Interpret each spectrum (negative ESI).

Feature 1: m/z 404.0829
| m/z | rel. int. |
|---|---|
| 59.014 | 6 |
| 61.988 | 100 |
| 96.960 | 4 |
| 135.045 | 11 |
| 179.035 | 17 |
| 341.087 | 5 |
Unknown. CE 27.5.

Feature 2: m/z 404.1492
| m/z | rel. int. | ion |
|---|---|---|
| 59.014 | 29 | C2H3O2- |
| 61.988 | 52 |  |
| 71.014 | 13 | C3H3O2- |
| 74.025 | 22 | C2H4NO2- |
| 99.056 | 16 | C4H7N2O- |
| 128.035 | 50 | C5H6NO3- |
| 143.046 | 76 | C5H7N2O3- |
| 160.007 | 19 | C5H6NO3S- |
| 179.046 | 12 | C8H7N2O3- |
| 210.088 | 12 | C9H12N3O3- loss of C7H14O4S |
| 254.078 | 20 | C10H12N3O5- loss of C6H14O2S |
| 272.088 | 30 |  |
| 288.065 | 12 |  |
| 306.076 | 100 | C10H16N3O6S- loss of C6H10O |
Ion formula C16H26N3O7S-; adduct and structure open. CE 27.5.

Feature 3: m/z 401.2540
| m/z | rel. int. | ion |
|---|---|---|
| 59.014 | 100 | C2H3O2- |
Ion formula C21H37O7-; adduct and structure open. CE 27.5.

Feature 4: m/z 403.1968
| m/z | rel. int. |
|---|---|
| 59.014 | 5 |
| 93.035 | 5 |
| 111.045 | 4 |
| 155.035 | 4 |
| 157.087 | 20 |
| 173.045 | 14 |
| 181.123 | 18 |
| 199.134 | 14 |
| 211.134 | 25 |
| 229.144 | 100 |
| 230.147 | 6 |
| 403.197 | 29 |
No annotation. CE 27.5.

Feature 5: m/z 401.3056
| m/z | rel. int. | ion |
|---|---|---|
| 117.035 | 25 | C8H5O- |
| 119.050 | 16 | C8H7O- |
| 121.029 | 8 | C7H5O2- |
| 123.045 | 3 | C7H7O2- |
| 145.029 | 43 | C9H5O2- |
| 146.033 | 2 |  |
| 162.032 | 2 |  |
| 163.040 | 6 | C9H7O3- |
| 401.306 | 100 | C26H41O3- (precursor) |
Ion C26H41O3-, likely [M-H]- of C26H42O3; structure open. CE 27.5.
Ranked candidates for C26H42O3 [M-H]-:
CCCCCCCCCCCCCCCCCOC(=O)C=Cc1ccc(O)cc1 (in silico), p=23%
none of these, p=77%

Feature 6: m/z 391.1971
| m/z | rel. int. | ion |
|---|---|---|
| 59.014 | 96 | C2H3O2- |
| 71.014 | 21 | C3H3O2- |
| 73.029 | 3 |  |
| 85.029 | 6 |  |
| 89.024 | 17 | C3H5O3- |
| 101.024 | 17 | C4H5O3- |
| 107.050 | 5 |  |
| 113.024 | 8 | C5H5O3- |
| 119.035 | 8 | C4H7O4- |
| 357.145 | 3 |  |
| 373.185 | 6 |  |
| 391.196 | 100 | C18H31O9- (precursor) |
2-(hydroxymethyl)-6-(6-hydroxy-6-methyl-3-propan-2-ylcyclohex-3-en-1-yl)oxyoxane-3,4,5-triol, C16H28O7, [M+CH3COO]-, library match (level 2). SMILES CC(C)C1=CCC(C)(O)C(OC2OC(CO)C(O)C(O)C2O)C1 A positional isomer or stereoisomer could give the same spectrum. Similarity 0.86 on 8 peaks. CE 27.5.

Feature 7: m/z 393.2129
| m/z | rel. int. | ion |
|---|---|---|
| 59.014 | 32 | C2H3O2- |
| 71.014 | 12 | C3H3O2- |
| 73.029 | 5 | C3H5O2- |
| 83.014 | 5 | C4H3O2- |
| 85.029 | 9 | C4H5O2- |
| 89.024 | 3 | C3H5O3- |
| 101.024 | 13 | C4H5O3- |
| 113.024 | 5 | C5H5O3- |
| 173.045 | 4 | C7H9O5- |
| 191.056 | 8 | C7H11O6- |
| 231.160 | 8 | C12H23O4- loss of C6H10O5 |
| 333.191 | 2 |  |
| 375.202 | 11 |  |
| 393.213 | 100 | C18H33O9- (precursor) |
Ion C18H33O9-; neutral C16H30O7, RDBE 2; structure open. CE 27.5.

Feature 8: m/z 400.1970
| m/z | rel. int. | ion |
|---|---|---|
| 59.014 | 13 | C2H3O2- |
| 61.988 | 100 |  |
| 121.030 | 10 | C7H5O2- |
Ion formula C19H30NO8-; adduct and structure open. CE 27.5.

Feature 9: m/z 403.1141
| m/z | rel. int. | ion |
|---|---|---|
| 132.045 | 15 | C8H6NO- |
| 173.045 | 17 | C7H9O5- |
| 190.051 | 18 | C10H8NO3- |
| 224.094 | 13 |  |
| 239.119 | 27 | C15H15N2O- loss of C4H4O7 |
| 241.097 | 13 | C11H15NO5-• |
| 253.061 | 26 |  |
| 281.093 | 9 | C16H13N2O3- loss of C3H6O5 |
| 283.109 | 66 | C16H15N2O3- loss of C3H4O5 |
| 309.088 | 24 | C17H13N2O4- loss of C2H6O4 |
| 327.098 | 80 |  |
| 371.088 | 100 | C18H15N2O7- loss of CH4O |
| 372.091 | 11 |  |
| 403.114 | 51 | C19H19N2O8- (precursor) |
Ion C19H19N2O8-, likely [M-H]- of C19H20N2O8; structure open. CE 27.5.

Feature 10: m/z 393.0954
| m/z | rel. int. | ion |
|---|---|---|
| 59.014 | 100 | C2H3O2- |
| 61.988 | 30 |  |
| 71.014 | 15 | C3H3O2- |
| 89.024 | 10 | C3H5O3- |
| 96.960 | 10 |  |
| 173.045 | 9 | C7H9O5- |
| 177.056 | 11 | C10H9O3- |
| 191.056 | 16 | C7H11O6- |
| 193.051 | 19 | C10H9O4- |
| 195.066 | 53 | C10H11O4- loss of C6H11ClO5 |
| 303.062 | 15 |  |
| 333.155 | 10 |  |
| 345.135 | 9 |  |
| 357.118 | 11 |  |
Ion formula C16H22ClO9-; adduct and structure open. CE 27.5.

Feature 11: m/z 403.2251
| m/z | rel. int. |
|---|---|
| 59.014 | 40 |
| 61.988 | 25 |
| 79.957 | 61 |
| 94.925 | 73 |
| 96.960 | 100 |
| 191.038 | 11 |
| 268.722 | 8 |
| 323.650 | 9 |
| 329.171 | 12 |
Unknown. CE 27.5.

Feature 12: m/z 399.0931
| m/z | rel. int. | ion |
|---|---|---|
| 59.014 | 17 | C2H3O2- |
| 61.988 | 15 |  |
| 96.960 | 7 |  |
| 173.045 | 11 | C7H9O5- |
| 177.990 | 11 |  |
| 191.056 | 17 | C7H11O6- |
| 205.985 | 100 |  |
| 206.993 | 28 |  |
| 221.009 | 88 |  |
| 222.016 | 38 |  |
| 225.113 | 9 |  |
| 237.040 | 44 | C11H9O6- loss of C6H10O5 |
| 384.070 | 15 | C16H16O11-• |
| 399.093 | 52 | C17H19O11- (precursor) |
Ion formula C17H19O11-; adduct and structure open. CE 27.5.

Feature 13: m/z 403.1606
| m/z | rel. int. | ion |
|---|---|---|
| 59.014 | 100 | C2H3O2- |
| 61.988 | 18 |  |
| 87.009 | 21 | C3H3O3- |
| 93.035 | 88 | C6H5O- |
| 160.040 | 22 |  |
| 173.045 | 51 | C7H9O5- |
| 191.056 | 25 | C7H11O6- |
| 197.118 | 46 | C11H17O3- |
| 220.061 | 46 |  |
| 241.108 | 83 | C12H17O5- loss of C6H10O5 |
| 283.117 | 33 |  |
| 327.098 | 27 |  |
| 343.140 | 49 | C16H23O8- loss of C2H4O2 |
| 371.088 | 17 |  |
Ion formula C18H27O10-; adduct and structure open. CE 27.5.

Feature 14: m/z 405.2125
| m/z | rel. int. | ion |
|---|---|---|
| 59.014 | 31 | C2H3O2- |
| 61.988 | 8 |  |
| 71.014 | 22 | C3H3O2- |
| 73.029 | 4 | C3H5O2- |
| 85.029 | 8 | C4H5O2- |
| 89.024 | 12 | C3H5O3- |
| 99.009 | 4 | C4H3O3- |
| 101.024 | 14 | C4H5O3- |
| 113.024 | 7 | C5H5O3- |
| 119.035 | 4 | C4H7O4- |
| 155.144 | 6 |  |
| 199.134 | 15 |  |
| 225.150 | 4 | C13H21O3- loss of C6H12O6 |
| 405.213 | 100 | C19H33O9- (precursor) |
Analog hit: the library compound | CC(CCC1C(C(=O)O)=CC(=O)CC1(C)C)OC1OC(CO)C(O)C(O)C1O | [M-H]- | delta +4.0313 | +H4. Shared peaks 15, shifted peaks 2. So [M-H]- of C19H34O9. The formula is firmer than the structure. CE 27.5.

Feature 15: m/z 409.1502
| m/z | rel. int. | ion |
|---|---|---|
| 59.014 | 4 | C2H3O2- |
| 93.035 | 4 |  |
| 121.029 | 100 | C7H5O2- |
| 122.033 | 4 |  |
| 173.045 | 5 | C7H9O5- |
| 191.056 | 5 | C7H11O6- |
Ion formula C20H25O9-; adduct and structure open. CE 27.5.

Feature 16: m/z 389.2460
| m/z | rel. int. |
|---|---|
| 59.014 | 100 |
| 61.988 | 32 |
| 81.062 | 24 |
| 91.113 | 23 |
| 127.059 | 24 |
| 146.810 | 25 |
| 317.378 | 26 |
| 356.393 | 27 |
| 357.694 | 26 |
Unassigned. CE 27.5.

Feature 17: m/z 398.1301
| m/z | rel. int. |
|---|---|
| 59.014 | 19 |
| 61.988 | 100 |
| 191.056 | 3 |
Not annotated. CE 27.5.

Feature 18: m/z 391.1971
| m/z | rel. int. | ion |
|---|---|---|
| 59.014 | 100 | C2H3O2- |
| 71.014 | 37 | C3H3O2- |
| 73.029 | 17 | C3H5O2- |
| 83.014 | 6 | C4H3O2- |
| 85.029 | 13 | C4H5O2- |
| 87.009 | 13 | C3H3O3- |
| 89.024 | 13 | C3H5O3- |
| 101.024 | 29 | C4H5O3- |
| 113.024 | 13 | C5H5O3- |
| 141.092 | 18 | C8H13O2- |
| 143.108 | 6 | C8H15O2- |
| 161.045 | 14 | C6H9O5- |
| 331.176 | 11 |  |
| 349.186 | 36 |  |
Ion formula C18H31O9-; adduct and structure open. CE 27.5.

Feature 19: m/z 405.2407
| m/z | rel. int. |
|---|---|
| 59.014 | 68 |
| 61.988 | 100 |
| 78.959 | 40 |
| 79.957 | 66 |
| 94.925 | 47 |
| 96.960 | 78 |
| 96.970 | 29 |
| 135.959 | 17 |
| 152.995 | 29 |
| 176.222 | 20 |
Unassigned. CE 27.5.

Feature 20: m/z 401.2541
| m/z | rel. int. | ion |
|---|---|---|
| 59.014 | 100 | C2H3O2- |
| 121.030 | 3 |  |
Ion formula C21H37O7-; adduct and structure open. CE 27.5.

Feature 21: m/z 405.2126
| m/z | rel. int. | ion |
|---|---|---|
| 59.014 | 30 | C2H3O2- |
| 61.988 | 5 |  |
| 71.014 | 18 | C3H3O2- |
| 73.029 | 4 | C3H5O2- |
| 85.029 | 6 | C4H5O2- |
| 89.024 | 14 | C3H5O3- |
| 101.024 | 13 | C4H5O3- |
| 113.024 | 7 | C5H5O3- |
| 119.035 | 5 | C4H7O4- |
| 155.144 | 6 | C10H19O- |
| 181.160 | 4 | C12H21O- |
| 199.134 | 15 | C11H19O3- |
| 225.149 | 6 | C13H21O3- loss of C6H12O6 |
| 405.212 | 100 | C19H33O9- (precursor) |
Ion formula C19H33O9-; adduct and structure open. CE 27.5.

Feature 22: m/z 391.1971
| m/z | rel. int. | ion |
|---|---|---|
| 59.014 | 100 | C2H3O2- |
| 71.014 | 33 | C3H3O2- |
| 73.029 | 17 | C3H5O2- |
| 85.029 | 10 | C4H5O2- |
| 87.009 | 9 | C3H3O3- |
| 89.024 | 11 | C3H5O3- |
| 101.024 | 23 | C4H5O3- |
| 111.009 | 8 | C5H3O3- |
| 113.024 | 10 | C5H5O3- |
| 141.092 | 18 | C8H13O2- |
| 143.108 | 5 | C8H15O2- |
| 161.045 | 13 | C6H9O5- |
| 331.177 | 6 | C16H27O7- loss of C2H4O2 |
| 349.186 | 32 |  |
Ion C18H31O9-, likely [M-H]- of C18H32O9; structure open. CE 27.5.

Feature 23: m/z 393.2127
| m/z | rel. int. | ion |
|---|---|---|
| 59.014 | 34 | C2H3O2- |
| 71.014 | 15 | C3H3O2- |
| 73.029 | 7 | C3H5O2- |
| 83.014 | 4 | C4H3O2- |
| 85.029 | 9 | C4H5O2- |
| 89.024 | 3 | C3H5O3- |
| 99.009 | 5 | C4H3O3- |
| 101.024 | 15 | C4H5O3- |
| 113.024 | 6 | C5H5O3- |
| 173.045 | 3 |  |
| 191.056 | 5 |  |
| 231.160 | 6 | C12H23O4- loss of C6H10O5 |
| 375.202 | 11 |  |
| 393.213 | 100 | C18H33O9- (precursor) |
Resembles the [M+CH3COO]- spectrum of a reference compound (CC(O)C=CC1C(C)C(OC2OC(CO)C(O)C(O)C2O)C(O)CC1(C)C, m/z 449.2392); the precursor differs by -C3H4O. (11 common, 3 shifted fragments) Formula C16H30O7, [M+CH3COO]-. The formula is firmer than the structure. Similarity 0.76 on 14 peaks. CE 27.5.

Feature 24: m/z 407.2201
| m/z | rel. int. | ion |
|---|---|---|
| 78.959 | 100 | O3P- |
| 96.970 | 10 | H2O4P- |
| 152.996 | 86 | C3H6O5P- |
| 171.006 | 71 | C3H8O6P- |
| 407.220 | 4 | C19H36O7P- (precursor) |
[M-H]- of LPA 16:1, C19H37O7P. CE 27.5.

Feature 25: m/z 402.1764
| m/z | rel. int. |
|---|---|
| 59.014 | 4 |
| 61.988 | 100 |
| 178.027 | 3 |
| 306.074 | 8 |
Unknown. CE 27.5.

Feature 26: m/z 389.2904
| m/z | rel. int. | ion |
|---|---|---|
| 59.014 | 100 | C2H3O2- |
Ion formula C21H41O6-; adduct and structure open. CE 27.5.

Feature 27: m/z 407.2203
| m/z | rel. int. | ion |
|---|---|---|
| 59.014 | 3 |  |
| 78.959 | 100 | O3P- |
| 96.969 | 7 | H2O4P- |
| 152.996 | 89 | C3H6O5P- |
| 171.006 | 67 | C3H8O6P- |
| 407.221 | 4 | C19H36O7P- (precursor) |
[M-H]- of LPA 16:1, C19H37O7P. CE 27.5.

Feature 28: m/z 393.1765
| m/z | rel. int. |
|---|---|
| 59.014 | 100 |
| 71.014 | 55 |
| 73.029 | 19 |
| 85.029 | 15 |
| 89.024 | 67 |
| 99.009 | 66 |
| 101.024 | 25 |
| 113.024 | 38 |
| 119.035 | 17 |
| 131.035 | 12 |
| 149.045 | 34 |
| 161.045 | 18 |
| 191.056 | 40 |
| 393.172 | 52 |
Unassigned. CE 27.5.

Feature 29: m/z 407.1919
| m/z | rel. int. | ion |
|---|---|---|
| 59.014 | 100 | C2H3O2- |
Ion formula C18H31O10-; adduct and structure open. CE 27.5.

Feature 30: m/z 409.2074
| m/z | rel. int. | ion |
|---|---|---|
| 59.014 | 100 | C2H3O2- |
| 71.014 | 20 | C3H3O2- |
| 85.029 | 8 | C4H5O2- |
| 89.024 | 29 | C3H5O3- |
| 93.035 | 5 | C6H5O- |
| 101.024 | 13 | C4H5O3- |
| 113.024 | 9 | C5H5O3- |
| 119.035 | 11 | C4H7O4- |
| 161.045 | 4 |  |
| 173.045 | 6 | C7H9O5- |
| 179.056 | 11 | C6H11O6- |
| 191.056 | 27 | C7H11O6- |
| 349.185 | 4 |  |
| 409.208 | 24 | C18H33O10- (precursor) |
Ion formula C18H33O10-; adduct and structure open. CE 27.5.

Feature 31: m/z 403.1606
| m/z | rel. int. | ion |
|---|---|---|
| 59.014 | 100 | C2H3O2- |
| 61.988 | 18 |  |
| 87.009 | 21 | C3H3O3- |
| 93.035 | 88 | C6H5O- |
| 160.040 | 22 |  |
| 173.045 | 51 | C7H9O5- |
| 191.056 | 25 | C7H11O6- |
| 197.118 | 46 | C11H17O3- |
| 220.061 | 46 |  |
| 241.108 | 83 | C12H17O5- loss of C6H10O5 |
| 283.117 | 33 |  |
| 327.098 | 27 |  |
| 343.140 | 49 | C16H23O8- loss of C2H4O2 |
| 371.088 | 17 |  |
Ion formula C18H27O10-; adduct and structure open. CE 27.5.

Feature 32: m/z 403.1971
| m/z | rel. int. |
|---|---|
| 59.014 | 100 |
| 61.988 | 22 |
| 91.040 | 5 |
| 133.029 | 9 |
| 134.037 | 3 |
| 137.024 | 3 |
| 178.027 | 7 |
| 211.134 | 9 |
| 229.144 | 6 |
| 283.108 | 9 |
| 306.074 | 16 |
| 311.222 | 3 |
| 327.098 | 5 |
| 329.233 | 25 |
Unknown. CE 27.5.

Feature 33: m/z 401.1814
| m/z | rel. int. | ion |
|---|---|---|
| 59.014 | 48 | C2H3O2- |
| 71.014 | 34 | C3H3O2- |
| 71.050 | 24 | C4H7O- |
| 85.029 | 15 | C4H5O2- |
| 93.034 | 19 | C6H5O- |
| 101.024 | 23 | C4H5O3- |
| 135.118 | 25 | C10H15- |
| 161.045 | 15 | C6H9O5- |
| 173.045 | 50 | C7H9O5- |
| 179.108 | 17 | C11H15O2- |
| 191.056 | 15 | C7H11O6- |
| 227.129 | 100 | C12H19O4- loss of C7H10O5 |
| 269.103 | 19 | C13H17O6- loss of C6H12O3 |
| 401.183 | 27 | C19H29O9- (precursor) |
Ion formula C19H29O9-; adduct and structure open. CE 27.5.

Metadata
Source given for the study: Calystegia hederacea
Acquired on: Q Exactive
Title: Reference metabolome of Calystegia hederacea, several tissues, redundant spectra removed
